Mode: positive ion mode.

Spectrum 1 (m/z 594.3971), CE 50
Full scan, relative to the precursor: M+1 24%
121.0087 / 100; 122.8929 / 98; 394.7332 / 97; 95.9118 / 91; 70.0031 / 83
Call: Not annotated. RT 1.4 min.

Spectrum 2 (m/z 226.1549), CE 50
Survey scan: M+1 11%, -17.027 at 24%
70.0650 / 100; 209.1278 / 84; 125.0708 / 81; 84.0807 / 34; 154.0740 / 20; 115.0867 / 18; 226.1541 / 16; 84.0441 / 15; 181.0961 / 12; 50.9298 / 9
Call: C11H20N3O2+; most likely C11H19N3O2 as [M+H]+. No structure assigned. Class: Carboxylic acids and derivatives. Confidence 0.80. RT 1.4 min.
Structure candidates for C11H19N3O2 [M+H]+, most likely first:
  NCCCCC1NC(=O)C2CCCN2C1=O 0.30
  something else 0.70
Fragment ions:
  70.0650: C4H8N+ (loss of C7H12N2O2)
  84.0441: C4H6NO+ (loss of C7H14N2O)
  84.0807: C5H10N+ (loss of C6H10N2O2)
  115.0867: C5H11N2O+ (loss of C6H9NO)
  125.0708: C6H9N2O+ (loss of C5H11NO)
  154.0740: C7H10N2O2+•
  181.0961: C9H13N2O2+ (loss of C2H7N)
  209.1278: C11H17N2O2+ (loss of NH3)
  226.1541: precursor

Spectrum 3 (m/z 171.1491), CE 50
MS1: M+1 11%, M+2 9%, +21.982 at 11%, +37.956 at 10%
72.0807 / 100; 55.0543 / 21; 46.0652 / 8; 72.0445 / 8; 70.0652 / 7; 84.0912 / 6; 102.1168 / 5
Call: The ion is C9H19N2O+. Class: Carboxylic acids and derivatives. Confidence 1.00. RT 1.4 min.
Fragment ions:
  46.0652: C2H8N+ (loss of C7H11NO)
  55.0543: C4H7+ (loss of C5H12N2O)
  70.0652: C4H8N+ (loss of C5H11NO)
  72.0445: C3H6NO+ (loss of C6H13N)
  72.0807: C4H10N+ (loss of C5H9NO)

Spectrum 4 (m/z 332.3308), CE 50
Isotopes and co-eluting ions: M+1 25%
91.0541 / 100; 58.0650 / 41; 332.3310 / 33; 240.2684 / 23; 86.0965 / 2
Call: The ion is C23H42N+. Class: Benzene and substituted derivatives. Confidence 1.00. RT 1.4 min.
Fragment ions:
  58.0650: C3H8N+
  91.0541: C7H7+
  240.2684: C16H34N+ (loss of C7H8)
  332.3310: precursor

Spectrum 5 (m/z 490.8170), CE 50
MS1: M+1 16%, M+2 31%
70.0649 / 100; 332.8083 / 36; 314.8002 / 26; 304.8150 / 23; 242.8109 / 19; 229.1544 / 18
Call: Unknown. RT 1.4 min.

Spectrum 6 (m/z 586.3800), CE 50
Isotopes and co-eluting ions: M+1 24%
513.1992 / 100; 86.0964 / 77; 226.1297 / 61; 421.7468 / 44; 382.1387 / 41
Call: No confident match or formula. RT 1.4 min.

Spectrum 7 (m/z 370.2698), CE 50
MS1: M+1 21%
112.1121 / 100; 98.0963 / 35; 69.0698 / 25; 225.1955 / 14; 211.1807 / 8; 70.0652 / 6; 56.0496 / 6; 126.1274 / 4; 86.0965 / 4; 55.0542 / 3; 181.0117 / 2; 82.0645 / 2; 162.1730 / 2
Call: C19H36N3O4+; most likely C19H35N3O4 as [M+H]+. No structure assigned. Confidence 0.89. RT 1.4 min.
Fragment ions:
  56.0496: C3H6N+
  69.0698: C5H9+
  70.0652: C4H8N+
  98.0963: C6H12N+
  112.1121: C7H14N+
  126.1274: C8H16N+
  211.1807: C12H23N2O+ (loss of C7H13NO3)
  225.1955: C13H25N2O+ (loss of C6H11NO3)

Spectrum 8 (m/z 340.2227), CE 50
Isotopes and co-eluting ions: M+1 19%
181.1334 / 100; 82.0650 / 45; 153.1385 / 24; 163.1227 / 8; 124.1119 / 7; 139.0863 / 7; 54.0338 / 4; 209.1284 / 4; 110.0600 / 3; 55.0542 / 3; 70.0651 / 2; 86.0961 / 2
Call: Tentative composition C17H30N3O4+. Confidence 0.73. RT 1.4 min.
Fragment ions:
  54.0338: C3H4N+
  82.0650: C5H8N+
  124.1119: C8H14N+
  139.0863: C7H11N2O+
  153.1385: C9H17N2+ (loss of C8H13NO4)
  163.1227: C10H15N2+ (loss of C7H15NO4)
  181.1334: C10H17N2O+ (loss of C7H13NO3)
  209.1284: C11H17N2O2+ (loss of C6H13NO2)

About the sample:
Organism or sample type: Escherichia coli
Acquired on: Thermo Orbitrap Exploris 240
Time: 4 h
Material: culture supernatant
Strain: clinical isolate
Dose: 4x MIC
Project: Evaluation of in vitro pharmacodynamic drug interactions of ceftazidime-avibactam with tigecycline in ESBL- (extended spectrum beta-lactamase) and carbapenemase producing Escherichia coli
